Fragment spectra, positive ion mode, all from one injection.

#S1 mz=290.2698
57.0698 42 C4H9+
58.0651 36 C3H8N+
60.0443 9 C2H6NO+
67.0541 11 C5H7+
68.0493 4
69.0698 10 C5H9+
71.0855 11 C5H11+
74.0599 51 C3H8NO+
79.0541 6 C6H7+
81.0698 10 C6H9+
83.0858 2
85.1013 3
86.0600 8 C4H8NO+
88.0756 80 C4H10NO+
91.0542 4
93.0699 8 C7H9+ (C9H27NO3 lost)
95.0856 9 C7H11+ (C9H25NO3 lost)
97.1012 2
104.0706 3
105.0697 3
107.0856 8 C8H11+ (C8H25NO3 lost)
109.1011 4
118.0862 27 C5H12NO2+ (C11H24O lost)
121.1016 3
122.0812 36 C4H12NO3+ (C12H24 lost)
139.0755 3
153.0918 2
157.0347 2
175.0455 3
186.9695 3
188.9857 4
205.0508 3
242.2487 100 C15H32NO+ (CH4O2 lost)
272.2606 3
279.1812 4
290.2704 90 C16H36NO3+ precursor
Result: The ion is C16H36NO3+. RT = 505 s

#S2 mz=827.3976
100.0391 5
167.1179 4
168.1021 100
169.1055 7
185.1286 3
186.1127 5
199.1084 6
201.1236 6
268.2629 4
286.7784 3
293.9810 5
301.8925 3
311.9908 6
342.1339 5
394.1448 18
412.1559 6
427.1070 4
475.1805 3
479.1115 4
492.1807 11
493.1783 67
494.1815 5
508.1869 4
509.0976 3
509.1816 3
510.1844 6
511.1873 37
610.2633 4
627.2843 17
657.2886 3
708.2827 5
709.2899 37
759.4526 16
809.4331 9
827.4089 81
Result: Unassigned. RT = 505 s

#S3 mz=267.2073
55.0542 7 C4H7+
57.0334 3
57.0698 15 C4H9+
67.0541 2
71.0490 100 C4H7O+ (C11H20N2O lost)
79.0541 1
81.0698 2
95.0855 3
96.0807 2
108.0682 5
116.1070 2
123.0917 6 C7H11N2+ (C8H16O2 lost)
124.1121 2
125.0961 2
125.1073 2
127.1118 6 C8H15O+ (C7H12N2O lost)
135.0918 5 C8H11N2+ (C7H16O2 lost)
137.1074 3
141.1022 1
149.1075 3
163.1234 2
165.1026 6 C9H13N2O+ (C6H14O lost)
165.1385 2
175.1236 1
177.1391 9 C11H17N2+ (C4H10O2 lost)
178.1468 5
193.1339 12 C11H17N2O+ (C4H10O lost)
249.1971 29 C15H25N2O+ (H2O lost)
267.2079 15 C15H27N2O2+ precursor
Result: C15H27N2O2+; most likely C15H26N2O2 as [M+H]+. No structure assigned. RT = 510 s

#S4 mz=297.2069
57.0698 100 C4H9+
67.0541 10 C5H7+
79.0542 5 C6H7+
81.0698 4 C6H9+
83.0490 1
83.0855 1
91.0542 3
93.0698 7 C7H9+
95.0855 3
105.0699 1
107.0855 3
109.0648 1
109.1012 12 C8H13+ (C9H16O4 lost)
127.1118 5 C8H15O+ (C9H14O3 lost)
133.0648 1
135.0807 2
153.0549 2
153.0912 4
155.0706 2
171.1020 6 C9H15O3+ (C8H14O lost)
297.2074 1 C17H29O4+ precursor
Result: Best ion formula, uncertain: C17H29O4+. RT = 512 s

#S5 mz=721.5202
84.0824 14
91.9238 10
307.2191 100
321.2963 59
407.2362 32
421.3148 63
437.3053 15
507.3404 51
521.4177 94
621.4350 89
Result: Unassigned. RT = 518 s

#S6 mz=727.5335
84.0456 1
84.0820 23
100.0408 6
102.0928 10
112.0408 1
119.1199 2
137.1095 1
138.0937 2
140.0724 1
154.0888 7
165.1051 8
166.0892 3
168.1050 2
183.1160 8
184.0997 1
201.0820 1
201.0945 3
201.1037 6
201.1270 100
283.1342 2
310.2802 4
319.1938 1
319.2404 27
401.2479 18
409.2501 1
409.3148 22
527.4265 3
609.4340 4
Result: Not annotated. RT = 518 s

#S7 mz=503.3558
69.0701 4
84.0808 68 C5H10N+
86.0964 36 C5H12N+
89.0598 2
100.0393 34 C4H6NO2+
101.1075 2
102.0914 36 C5H12NO+
103.1229 7 C5H15N2+
112.0395 4
112.1120 2
119.1181 5 C5H15N2O+
137.1082 3
138.0913 8 C8H12NO+
154.0862 12 C8H12NO2+
165.1024 12 C9H13N2O+
166.0863 5 C9H12NO2+
167.1183 6 C9H15N2O+
168.1021 69 C9H14NO2+
183.1131 21 C9H15N2O2+
184.0961 3
185.1287 74 C9H17N2O2+
186.1127 9 C9H16NO3+
201.1236 91 C9H17N2O3+
202.1265 3
203.1399 4
267.1344 61
283.1287 2
285.1453 6 C13H21N2O5+
285.2302 4
303.1990 3
303.2397 100 C14H31N4O3+
303.2797 3
319.2347 14 C14H31N4O4+ (C9H16N2O2 lost)
367.2357 6
385.2454 51 C18H33N4O5+ (C5H14N2O lost)
503.3546 53 C23H47N6O6+ precursor
Result: C23H47N6O6+; most likely C23H46N6O6 as [M+H]+. No structure assigned. Likely class: Fatty Acyls. RT = 519 s.
Possible structures for C23H46N6O6 [M+H]+ (probability): NCCCCCN(O)C(=O)CCC(=O)NCCCCCNC(=O)CCC(=O)N(O)CCCCCN: 0.13; NCCCCCNC(=O)CCC(=O)N(O)CCCCCNC(=O)CCC(=O)N(O)CCCCCN (in silico): 0.10; none of these: 0.77

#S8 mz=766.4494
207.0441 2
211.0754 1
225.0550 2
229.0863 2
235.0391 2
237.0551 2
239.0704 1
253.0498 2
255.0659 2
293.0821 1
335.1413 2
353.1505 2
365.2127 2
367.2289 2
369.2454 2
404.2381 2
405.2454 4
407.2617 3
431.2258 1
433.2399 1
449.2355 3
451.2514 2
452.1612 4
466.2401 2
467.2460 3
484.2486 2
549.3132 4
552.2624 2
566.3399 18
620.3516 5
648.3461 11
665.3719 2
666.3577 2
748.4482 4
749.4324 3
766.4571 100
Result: Unassigned. RT = 521 s

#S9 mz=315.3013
67.0540 4
69.0696 2
70.0649 2
71.0853 2
81.0696 3
83.0852 2
84.0805 78 C5H10N+
85.0883 8
86.0961 13
95.0853 4 C7H11+
97.1009 2 C7H13+
101.1070 3 C5H13N2+
102.0910 100 C5H12NO+
109.1009 3 C8H13+
119.1176 17 C5H15N2O+ (C13H24O lost)
123.1166 2 C9H15+ (C9H24N2O2 lost)
298.2749 1
315.3012 7 C18H39N2O2+ precursor
Result: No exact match. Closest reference: Lys-C13:0, CCCCCCCCCCCCC(=O)NC(CCCCN)C(=O)O ([M+H]+ 343.2955), shifted by -27.9949 (-CO). 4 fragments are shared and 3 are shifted. So [M+H]+ of C18H38N2O2. The link is tentative. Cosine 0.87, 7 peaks. RT = 524 s

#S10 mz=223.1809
53.0385 2
55.0541 45 C4H7+ (C9H16N2O lost)
85.0646 100 C5H9O+ (C8H14N2 lost)
223.1811 13 C13H23N2O+ precursor
Result: C13H23N2O+; most likely C13H22N2O as [M+H]+. No structure assigned. RT = 526 s

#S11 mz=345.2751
67.0543 2
68.0494 14 C4H6N+
69.0334 4 C4H5O+
69.0699 1
70.0650 33 C4H8N+
71.0855 3
81.0698 2
84.0807 3
85.0759 21 C4H9N2+
86.0600 68 C4H8NO+
91.0542 1
95.0854 5 C7H11+
96.0441 2
97.1012 1
102.0914 2
103.0867 1
109.1012 2
113.0712 2
114.0550 44 C5H8NO2+
116.0706 29 C5H10NO2+
123.1168 1
131.0816 100 C5H11N2O2+
132.0656 6 C5H10NO3+
149.0923 9 C5H13N2O3+ (C13H24O lost)
201.1234 1
Result: C18H37N2O4+; most likely C18H36N2O4 as [M+H]+. No structure assigned. RT = 528 s

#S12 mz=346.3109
86.0600 2
91.0541 100 C7H7+
109.1010 1
131.0815 2
254.2479 33 C16H32NO+ (C7H8 lost)
346.3104 33 C23H40NO+ precursor
Result: C23H40NO+; most likely C23H40NO as [M]+. No structure assigned. Likely class: Benzene and substituted derivatives. RT = 529 s.
Possible structures for C23H40NO [M]+ (probability): CC(=O)CCCCCCCCCCCC[N+](C)(C)Cc1ccccc1: 0.06; CCCCCCCCCCCC(=O)CC[N+](C)(C)Cc1ccccc1 (in silico): 0.04; CCCCCCCCC(=O)CCCCC[N+](C)(C)Cc1ccccc1 (in silico): 0.03; none of these: 0.87

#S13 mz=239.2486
55.0541 21 C4H7+ (C11H24N2 lost)
57.0697 15 C4H9+ (C11H22N2 lost)
67.0540 24 C5H7+ (C10H24N2 lost)
69.0696 11 C5H9+ (C10H22N2 lost)
71.0493 1
71.0601 2 C3H7N2+ (C12H24 lost)
71.0854 3 C5H11+ (C10H20N2 lost)
79.0539 2 C6H7+ (C9H24N2 lost)
81.0696 29 C6H9+ (C9H22N2 lost)
83.0493 2
83.0852 10 C6H11+ (C9H20N2 lost)
85.0647 3
89.0594 3
91.0542 2 C7H7+ (C8H24N2 lost)
93.0695 3 C7H9+ (C8H22N2 lost)
94.0027 1
95.0853 36 C7H11+ (C8H20N2 lost)
97.0759 3 C5H9N2+ (C10H22 lost)
97.1011 5 C7H13+ (C8H18N2 lost)
109.1009 8 C8H13+ (C7H18N2 lost)
121.1011 2 C9H13+ (C6H18N2 lost)
123.0799 2
123.1166 6 C9H15+ (C6H16N2 lost)
239.2486 100 C15H31N2+ precursor
Result: C15H31N2+; most likely C15H30N2 as [M+H]+. No structure assigned. RT = 529 s

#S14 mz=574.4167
75.0440 6 C3H7O2+
87.0440 14 C4H7O2+
89.0596 100 C4H9O2+
101.0596 9 C5H9O2+
119.0704 5 C5H11O3+
120.0807 7
121.0839 3
131.0698 2
133.0860 57 C6H13O3+
177.1122 11 C8H17O4+
201.1243 3
215.1390 14
216.1426 6
221.1383 3
251.1501 2
265.1671 2
327.2034 2
371.2291 4 C16H35O9+
378.4095 2
386.4005 2
391.9244 2
440.4498 2
445.2655 2
557.3951 6
Result: C27H60NO11+; most likely C27H56O11 as [M+NH4]+. No structure assigned. RT = 530 s.
Possible structures for C27H56O11 [M+NH4]+ (probability): CCCCCCCOCCOCCOCCOCCOCCOCCOCCOCCOCCOCCO: 0.52; none of these: 0.48

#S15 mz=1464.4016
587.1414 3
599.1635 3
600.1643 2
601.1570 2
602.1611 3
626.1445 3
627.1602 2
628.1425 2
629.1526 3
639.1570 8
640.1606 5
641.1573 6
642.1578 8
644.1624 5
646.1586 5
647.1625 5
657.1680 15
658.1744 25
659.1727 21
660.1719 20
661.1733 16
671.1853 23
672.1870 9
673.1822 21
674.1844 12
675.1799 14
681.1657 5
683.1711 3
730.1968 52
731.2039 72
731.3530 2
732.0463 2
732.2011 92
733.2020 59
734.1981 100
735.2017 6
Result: Unknown. RT = 531 s

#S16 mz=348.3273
67.0543 2
69.0699 7 C5H9+
71.0856 3
81.0699 4 C6H9+
83.0856 5 C6H11+
84.0808 2
85.0648 1
85.1012 1
91.0543 100 C7H7+
95.0856 5 C7H11+
97.1013 4
111.1170 1
136.1122 11 C9H14N+
211.2062 21 C14H27O+ (C9H15N lost)
238.2535 1
240.2691 14 C16H34N+ (C7H8O lost)
256.2640 13 C16H34NO+ (C7H8 lost)
348.3267 46 C23H42NO+ precursor
Result: The ion is C23H42NO+. Likely class: Benzene and substituted derivatives. RT = 531 s

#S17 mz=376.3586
84.0804 9 C5H10N+
85.0838 3
86.0961 2
91.0538 100 C7H7+
102.0910 1
126.0546 2
209.1283 13
218.1288 3
219.1131 2
266.2839 2
268.3007 2
274.1930 1
275.1766 3
284.2953 33 C18H38NO+ (C7H8 lost)
292.2029 7
293.1866 9
302.1867 15
376.3584 50 C25H46NO+ precursor
Result: The ion is C25H46NO+. Likely class: Benzene and substituted derivatives. RT = 533 s.
Possible structures for C25H46NO [M]+ (probability): benzyl-(2-hydroxyhexadecyl)-dimethylazanium, CCCCCCCCCCCCCCC(O)C[N+](C)(C)Cc1ccccc1: 0.12; C[N+](C)(CCCCCCCCCCCCCCCCO)Cc1ccccc1 (in silico): 0.09; none of these: 0.79

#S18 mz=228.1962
55.0543 59 C4H7+ (C9H19NO2 lost)
55.9344 3
56.0575 2
57.0337 4
57.0699 14 C4H9+ (C9H17NO2 lost)
67.0542 60 C5H7+ (C8H19NO2 lost)
68.0575 6
69.0698 21 C5H9+ (C8H17NO2 lost)
70.0732 4
71.0492 3
79.0543 11 C6H7+ (C7H19NO2 lost)
81.0699 52 C6H9+ (C7H17NO2 lost)
82.0732 6
83.0494 2
83.0856 21 C6H11+ (C7H15NO2 lost)
84.0809 6 C5H10N+ (C8H16O2 lost)
85.0647 2
91.0542 7 C7H7+ (C6H19NO2 lost)
93.0699 16 C7H9+ (C6H17NO2 lost)
94.0737 4
95.0856 100 C7H11+ (C6H15NO2 lost)
96.0892 6
97.0649 7 C6H9O+ (C7H17NO lost)
97.1013 10 C7H13+ (C6H13NO2 lost)
105.0701 5 C8H9+ (C5H17NO2 lost)
107.0857 5 C8H11+ (C5H15NO2 lost)
108.0891 3
109.1013 35 C8H13+ (C5H13NO2 lost)
110.1047 3
111.0805 5 C7H11O+ (C6H15NO lost)
119.0857 7 C9H11+ (C4H15NO2 lost)
121.1016 3
123.1167 4 C9H15+ (C4H11NO2 lost)
133.1016 7 C10H13+ (C3H13NO2 lost)
147.1176 3
175.1488 6 C13H19+ (2 H2O + NH3 lost)
Result: The ion is C13H26NO2+. RT = 534 s

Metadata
Source: Streptomyces coelicolor
Instrument: Orbitrap ID-X
Method: Orbitrap ID-X LC-MS/MS
Extract: butanol
Dataset: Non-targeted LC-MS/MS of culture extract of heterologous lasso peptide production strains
